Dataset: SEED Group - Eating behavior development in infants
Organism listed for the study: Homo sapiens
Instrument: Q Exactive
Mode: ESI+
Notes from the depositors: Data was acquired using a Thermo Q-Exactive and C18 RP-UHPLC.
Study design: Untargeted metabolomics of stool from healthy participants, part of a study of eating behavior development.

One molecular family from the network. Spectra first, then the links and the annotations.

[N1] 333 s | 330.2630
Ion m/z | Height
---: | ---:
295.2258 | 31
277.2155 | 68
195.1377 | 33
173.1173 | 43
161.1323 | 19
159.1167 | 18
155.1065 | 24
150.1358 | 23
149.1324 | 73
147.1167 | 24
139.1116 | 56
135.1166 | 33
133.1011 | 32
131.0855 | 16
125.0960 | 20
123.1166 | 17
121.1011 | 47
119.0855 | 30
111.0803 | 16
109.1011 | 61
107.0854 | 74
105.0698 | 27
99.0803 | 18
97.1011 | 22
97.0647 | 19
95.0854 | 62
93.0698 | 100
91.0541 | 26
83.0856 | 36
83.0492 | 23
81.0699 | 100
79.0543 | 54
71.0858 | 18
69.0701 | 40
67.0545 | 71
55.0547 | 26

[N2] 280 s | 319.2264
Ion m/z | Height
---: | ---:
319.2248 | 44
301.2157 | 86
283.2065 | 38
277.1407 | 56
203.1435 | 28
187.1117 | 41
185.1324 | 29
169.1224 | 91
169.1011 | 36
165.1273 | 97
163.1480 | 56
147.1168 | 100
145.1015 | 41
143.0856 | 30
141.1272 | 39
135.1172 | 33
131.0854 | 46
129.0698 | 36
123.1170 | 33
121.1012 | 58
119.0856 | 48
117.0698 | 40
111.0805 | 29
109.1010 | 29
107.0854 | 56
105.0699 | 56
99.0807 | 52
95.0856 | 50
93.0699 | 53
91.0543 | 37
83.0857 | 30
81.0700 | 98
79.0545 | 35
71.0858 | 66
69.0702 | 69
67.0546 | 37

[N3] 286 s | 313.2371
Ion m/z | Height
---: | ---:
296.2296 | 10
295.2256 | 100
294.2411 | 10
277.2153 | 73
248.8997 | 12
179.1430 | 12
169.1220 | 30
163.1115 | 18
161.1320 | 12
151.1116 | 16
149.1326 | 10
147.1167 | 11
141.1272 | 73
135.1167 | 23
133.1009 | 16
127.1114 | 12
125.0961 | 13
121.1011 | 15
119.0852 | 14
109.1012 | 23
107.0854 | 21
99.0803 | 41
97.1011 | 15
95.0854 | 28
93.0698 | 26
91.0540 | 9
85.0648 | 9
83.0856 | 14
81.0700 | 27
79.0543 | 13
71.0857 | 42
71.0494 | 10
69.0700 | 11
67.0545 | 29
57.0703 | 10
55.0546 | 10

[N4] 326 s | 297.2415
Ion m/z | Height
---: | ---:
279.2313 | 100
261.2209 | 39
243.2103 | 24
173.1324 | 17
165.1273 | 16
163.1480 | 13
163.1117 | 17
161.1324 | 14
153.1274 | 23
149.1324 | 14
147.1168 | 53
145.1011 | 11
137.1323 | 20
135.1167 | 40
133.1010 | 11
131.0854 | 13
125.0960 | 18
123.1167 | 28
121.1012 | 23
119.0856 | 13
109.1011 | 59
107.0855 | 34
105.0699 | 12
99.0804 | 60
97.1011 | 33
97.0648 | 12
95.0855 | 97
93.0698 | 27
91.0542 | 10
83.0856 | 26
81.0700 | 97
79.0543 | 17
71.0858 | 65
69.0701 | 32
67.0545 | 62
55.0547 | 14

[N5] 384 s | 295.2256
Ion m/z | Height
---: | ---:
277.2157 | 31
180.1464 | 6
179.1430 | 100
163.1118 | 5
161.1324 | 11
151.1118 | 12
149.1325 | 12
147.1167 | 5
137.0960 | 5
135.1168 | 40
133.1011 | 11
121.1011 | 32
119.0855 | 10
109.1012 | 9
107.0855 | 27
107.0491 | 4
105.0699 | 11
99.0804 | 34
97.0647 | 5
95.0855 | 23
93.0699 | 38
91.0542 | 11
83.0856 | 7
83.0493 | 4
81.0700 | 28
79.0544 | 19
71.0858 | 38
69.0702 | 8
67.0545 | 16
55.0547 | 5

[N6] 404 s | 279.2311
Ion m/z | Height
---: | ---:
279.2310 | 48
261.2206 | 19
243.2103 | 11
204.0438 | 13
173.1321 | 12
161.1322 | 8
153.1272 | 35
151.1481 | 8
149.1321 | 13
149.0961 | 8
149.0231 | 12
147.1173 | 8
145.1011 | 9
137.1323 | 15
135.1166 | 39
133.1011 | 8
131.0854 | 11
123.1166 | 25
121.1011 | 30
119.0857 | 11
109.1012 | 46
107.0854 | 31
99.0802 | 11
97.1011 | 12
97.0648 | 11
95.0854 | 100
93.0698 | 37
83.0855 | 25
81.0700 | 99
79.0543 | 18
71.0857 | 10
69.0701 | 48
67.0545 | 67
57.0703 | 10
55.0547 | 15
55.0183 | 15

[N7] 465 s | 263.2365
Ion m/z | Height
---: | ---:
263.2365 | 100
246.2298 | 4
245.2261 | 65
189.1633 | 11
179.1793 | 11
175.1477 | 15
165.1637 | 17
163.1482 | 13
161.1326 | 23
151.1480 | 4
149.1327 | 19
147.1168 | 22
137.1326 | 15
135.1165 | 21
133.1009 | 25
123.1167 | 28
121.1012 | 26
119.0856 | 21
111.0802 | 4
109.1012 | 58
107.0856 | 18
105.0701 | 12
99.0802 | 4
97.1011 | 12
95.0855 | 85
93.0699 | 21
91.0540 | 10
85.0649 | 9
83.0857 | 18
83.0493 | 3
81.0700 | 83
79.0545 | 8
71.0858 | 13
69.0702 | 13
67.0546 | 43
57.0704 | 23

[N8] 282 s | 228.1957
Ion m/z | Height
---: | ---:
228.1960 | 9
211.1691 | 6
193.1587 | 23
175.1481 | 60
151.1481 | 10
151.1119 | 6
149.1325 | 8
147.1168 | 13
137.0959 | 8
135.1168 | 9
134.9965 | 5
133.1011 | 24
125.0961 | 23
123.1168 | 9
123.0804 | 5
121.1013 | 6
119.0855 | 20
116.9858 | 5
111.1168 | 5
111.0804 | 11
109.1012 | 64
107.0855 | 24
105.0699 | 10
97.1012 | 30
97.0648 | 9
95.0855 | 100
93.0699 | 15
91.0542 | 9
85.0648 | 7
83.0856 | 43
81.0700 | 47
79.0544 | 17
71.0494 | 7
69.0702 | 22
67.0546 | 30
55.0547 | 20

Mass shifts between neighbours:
N3 vs N5: delta m/z 18.0114, +H2O
N1 vs N5: delta m/z 35.0374, +H5NO
N2 vs N5: delta m/z 24.0007, +C2
N3 vs N4: delta m/z 15.9956, +O
N1 vs N8: delta m/z 102.0673, +C5H10O2
N4 vs N6: delta m/z 18.0104, +H2O
N4 vs N7: delta m/z 34.0050, +H2O2

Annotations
N5: Fragments: 179.1430 C12H19O+, 135.1168 C10H15+, 93.0699 C7H9+, 71.0858 C5H11+. [M+H]+ of FA 18:3;O, C18H30O3; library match, given at the level the spectrum supports. Belongs to fatty acid.
N3: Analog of FA 18:2;O; mass difference +15.9949, +O. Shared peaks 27, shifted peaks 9. So [M+H]+ of C18H32O4. The scaffold is a hypothesis.
N1: C18H36NO4+; most likely C18H32O4 as [M+NH4]+. No structure assigned. Likely class: Fatty Acyls.
N2: Assigned ions: 169.1224 C10H17O2+, 165.1273 C11H17O+, 147.1168 C11H15+, 81.0700 C6H9+. The ion is C20H31O3+.
N4: The ion is C18H33O3+.
N8: The ion is C13H26NO2+. Likely class: Fatty Acyls.
N6: Assigned ions: 135.1166 C10H15+, 109.1012 C8H13+, 95.0854 C7H11+, 81.0700 C6H9+, 69.0701 C5H9+, 67.0545 C5H7+. The ion is C18H31O2+. Likely class: Fatty Acyls.
N7: Assigned ions: 245.2261 C18H29+, 109.1012 C8H13+, 95.0855 C7H11+, 81.0700 C6H9+. The ion is C18H31O+. Likely class: Fatty Acyls.
